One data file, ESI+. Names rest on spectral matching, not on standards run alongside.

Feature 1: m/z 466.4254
{"data": [[149.132, 365, "C11H17+"], [150.134, 47], [167.142, 420, "C11H19O+"], [168.147, 63], [184.169, 1000, "C11H22NO+"], [185.173, 114], [202.179, 140, "C11H24NO2+"], [265.252, 41, "C18H33O+"]]}
Assignment: Ion C29H56NO3+, likely [M+H]+ of C29H55NO3; structure open. Retention 6.6 min.

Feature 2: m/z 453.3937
{"data": [[149.132, 141, "C11H17+"], [153.127, 1000, "C10H17O+"], [154.129, 181], [163.144, 79], [165.163, 56, "C12H21+"], [167.141, 65], [171.138, 320, "C10H19O2+"], [177.164, 59, "C13H21+"], [187.037, 196], [191.177, 58], [193.080, 89], [205.195, 43, "C15H25+"], [235.130, 49], [237.109, 43], [247.242, 226, "C18H31+"], [248.244, 89], [265.252, 327, "C18H33O+"], [266.254, 79]]}
Assignment: Ion C28H53O4+, likely [M+H]+ of C28H52O4; structure open. Class: Fatty Acyls. Retention 6.6 min.

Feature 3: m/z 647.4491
{"data": [[251.125, 244, "C12H20NaO4+"], [252.127, 34], [365.194, 192], [366.197, 47], [369.223, 9], [419.313, 131], [420.318, 33], [533.381, 286], [534.385, 105], [535.389, 19], [647.449, 1000, "C36H64NaO8+ precursor"]]}
Assignment: Ion C36H64NaO8+, likely [M+Na]+ of C36H64O8; structure open. Retention 6.6 min.

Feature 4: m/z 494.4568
{"data": [[212.200, 1000, "C13H26NO+"], [213.204, 171], [230.211, 185, "C13H28NO2+"], [231.215, 40]]}
Assignment: Composition C31H60NO3+; not identified further. Class: Fatty Acyls. Retention 6.8 min.

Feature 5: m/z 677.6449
{"data": [[149.132, 335, "C11H17+"], [153.127, 365, "C10H17O+"], [157.120, 113], [163.147, 292], [167.143, 190, "C11H19O+"], [177.164, 155, "C13H21+"], [181.160, 138], [185.153, 159, "C11H21O2+"], [191.178, 191, "C14H23+"], [199.166, 84], [205.195, 123, "C15H25+"], [213.185, 129, "C13H25O2+"], [247.242, 1000, "C18H31+"], [248.244, 174], [265.253, 966], [266.254, 179], [283.265, 318], [339.326, 374, "C22H43O2+"]]}
Assignment: Composition C44H85O4+; not identified further. Class: Fatty Acyls. Retention 6.8 min.

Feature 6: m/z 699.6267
{"data": [[361.308, 1000, "C22H42NaO2+"], [362.312, 248], [382.311, 169], [383.312, 50]]}
Assignment: Composition C44H84NaO4+; not identified further. Class: Fatty Acyls. This ion alone may not settle the call. Retention 6.8 min.

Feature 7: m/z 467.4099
{"data": [[149.132, 1000, "C11H17+"], [150.135, 158], [153.125, 55], [163.148, 135, "C12H19+"], [167.142, 617, "C11H19O+"], [168.144, 61], [171.137, 58], [184.169, 148], [185.151, 178], [186.148, 166], [191.177, 71], [235.130, 64], [247.241, 169, "C18H31+"], [249.107, 61], [265.254, 300], [266.257, 52], [291.164, 53], [465.229, 90]]}
Assignment: C29H54O4, seen as [M+H]+: *OC(CCCCCCCC)CC(=O)O with * = one 18:1 acyl chain. Double-bond position and branching are not determined. Retention 6.9 min.

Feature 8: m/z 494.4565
{"data": [[170.153, 73, "C10H20NO+"], [177.164, 84, "C13H21+"], [195.174, 114, "C13H23O+"], [212.200, 1000, "C13H26NO+"], [213.204, 130], [230.210, 118, "C13H28NO2+"]]}
Assignment: Composition C31H60NO3+; not identified further. Class: Fatty Acyls. Retention 7.1 min.

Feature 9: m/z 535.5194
{"data": [[240.232, 1000, "C15H30NO+"], [241.237, 164], [251.162, 324], [252.166, 65], [253.263, 118, "C16H33N2+"], [254.247, 140, "C16H32NO+"], [271.274, 677, "C16H35N2O+"], [272.277, 106], [296.293, 35], [322.311, 132, "C21H40NO+"], [323.316, 33], [335.341, 34], [336.326, 513, "C22H42NO+"], [337.329, 105], [353.352, 136, "C22H45N2O+"], [532.387, 88], [533.391, 61], [535.519, 102, "C34H67N2O2+ precursor"]]}
Assignment: Ion C34H67N2O2+, likely [M+H]+ of C34H66N2O2; structure open. Retention 7.2 min.
Possible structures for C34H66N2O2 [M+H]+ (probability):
0.21 CCCCCCCCC=CCCCCCCCC(=O)N(C)CCCNC(=O)CCCCCCCCCCC (in silico)
0.79 other

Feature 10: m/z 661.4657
{"data": [[251.125, 59, "C12H20NaO4+"], [265.141, 292, "C13H22NaO4+"], [266.144, 38], [267.156, 22, "C13H24NaO4+"], [327.225, 10], [377.264, 14, "C21H38NaO4+"], [379.209, 267], [380.212, 48], [381.221, 14], [419.314, 97], [420.314, 17], [465.318, 11], [477.355, 10], [491.372, 12], [533.381, 155], [534.385, 61], [659.530, 19], [661.465, 1000, "C37H66NaO8+ precursor"]]}
Assignment: Ion C37H66NaO8+, likely [M+Na]+ of C37H66O8; structure open. Class: Fatty Acyls. Retention 7.2 min.

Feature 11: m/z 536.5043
{"data": [[254.248, 1000, "C16H32NO+"], [255.250, 158], [272.259, 164, "C16H34NO2+"]]}
Assignment: Composition C34H66NO3+; not identified further. Retention 7.5 min.

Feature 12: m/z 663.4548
{"data": [[383.138, 70], [439.203, 282, "C26H32O4P+"], [440.207, 97], [495.266, 1000, "C30H40O4P+"], [496.269, 325], [497.273, 57], [551.328, 605, "C34H48O4P+"], [552.332, 245], [553.336, 48], [607.389, 298, "C38H56O4P+"], [608.392, 129], [609.395, 36], [663.458, 184, "C42H64O4P+ precursor"]]}
Assignment: C42H63O4P, seen as [M+H]+. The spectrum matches Tris(2,4-di-tert-butylphenyl)phosphate, CC(C)(C)c1ccc(OP(=O)(Oc2ccc(C(C)(C)C)cc2C(C)(C)C)Oc2ccc(C(C)(C)C)cc2C(C)(C)C)c(C(C)(C)C)c1 (MSI level 2). (Organic acids and derivatives / Organic phosphoric acids and derivatives). Retention 7.7 min.

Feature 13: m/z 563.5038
{"data": [[147.116, 372, "C11H15+"], [149.131, 311], [151.111, 195, "C10H15O+"], [161.132, 679, "C12H17+"], [163.147, 431, "C12H19+"], [165.125, 306], [175.148, 342, "C13H19+"], [179.144, 319], [179.180, 222, "C13H23+"], [189.162, 225], [193.158, 244, "C13H21O+"], [219.211, 185, "C16H27+"], [245.226, 864, "C18H29+"], [246.231, 219], [263.236, 1000, "C18H31O+"], [264.240, 278], [300.290, 223], [561.394, 508]]}
Assignment: Composition C36H67O4+; not identified further. Class: Fatty Acyls. Retention 7.9 min.

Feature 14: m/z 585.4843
{"data": [[179.072, 38], [193.085, 36, "C11H13O3+"], [197.079, 33, "C8H14NaO4+"], [267.122, 39], [303.231, 42, "C20H31O2+"], [585.487, 1000, "C36H66NaO4+ precursor"]]}
Assignment: Ion C36H66NaO4+, likely [M+Na]+ of C36H66O4; structure open. Class: Fatty Acyls. This ion alone may not settle the call. Retention 7.9 min.

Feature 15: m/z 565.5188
{"data": [[149.132, 329, "C11H17+"], [153.125, 172], [163.148, 227, "C12H19+"], [165.162, 93], [167.143, 168, "C11H19O+"], [177.164, 190, "C13H21+"], [181.157, 93, "C12H21O+"], [191.180, 107, "C14H23+"], [205.196, 76], [247.242, 559, "C18H31+"], [248.244, 102], [265.252, 1000, "C18H33O+"], [266.257, 234], [282.279, 204], [283.267, 92], [529.498, 135, "C36H65O2+"], [562.399, 104], [563.464, 204]]}
Assignment: Composition C36H69O4+; not identified further. Class: Fatty Acyls. Retention 8.3 min.

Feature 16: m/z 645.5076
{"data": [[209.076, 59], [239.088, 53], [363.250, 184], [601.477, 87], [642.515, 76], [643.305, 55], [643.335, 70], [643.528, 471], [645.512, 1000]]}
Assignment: Unknown. Retention 8.5 min.

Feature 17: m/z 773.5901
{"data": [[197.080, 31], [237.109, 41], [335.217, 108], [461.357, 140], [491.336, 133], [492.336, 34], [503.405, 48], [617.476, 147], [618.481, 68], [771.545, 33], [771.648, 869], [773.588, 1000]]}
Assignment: No annotation. Retention 8.6 min.

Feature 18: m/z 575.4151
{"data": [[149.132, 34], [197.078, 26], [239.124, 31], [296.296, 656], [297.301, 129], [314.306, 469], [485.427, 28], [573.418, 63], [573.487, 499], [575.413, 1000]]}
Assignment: No annotation. Retention 8.7 min.

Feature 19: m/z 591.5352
{"data": [[147.116, 168, "C11H15+"], [149.131, 198, "C11H17+"], [161.131, 310, "C12H17+"], [163.148, 168, "C12H19+"], [165.127, 111, "C11H17O+"], [165.162, 122], [175.148, 235, "C13H19+"], [179.179, 198, "C13H23+"], [189.163, 134, "C14H21+"], [203.179, 104, "C15H23+"], [219.211, 101, "C16H27+"], [221.225, 89], [245.225, 1000, "C18H29+"], [246.228, 243], [263.237, 872, "C18H31O+"], [264.239, 160], [309.280, 110], [589.427, 555]]}
Assignment: Composition C38H71O4+; not identified further. Class: Fatty Acyls. Retention 9.2 min.

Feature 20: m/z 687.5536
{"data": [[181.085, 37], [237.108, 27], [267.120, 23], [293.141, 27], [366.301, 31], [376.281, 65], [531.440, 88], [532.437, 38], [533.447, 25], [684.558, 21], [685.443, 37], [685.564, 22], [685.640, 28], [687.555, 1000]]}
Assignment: No confident match or formula. Retention 9.2 min.

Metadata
Instrument: maXis
Preparation in this study: Chemically synthesized acyl ester mixtures; LC-MS/MS on Bruker maXis HD Q-ToF, Kinetex polar C18 column, water/acetonitrile with 0.1% formic acid gradient, positive mode.
Method: LC-MS/MS, maXis Q-ToF, positive mode
Run type: standard
Material: synthetic acyl ester mixture with fatty acid C18:1
Study: Synthetic mixtures of acyl esters
Tags: acyl esters, lipid
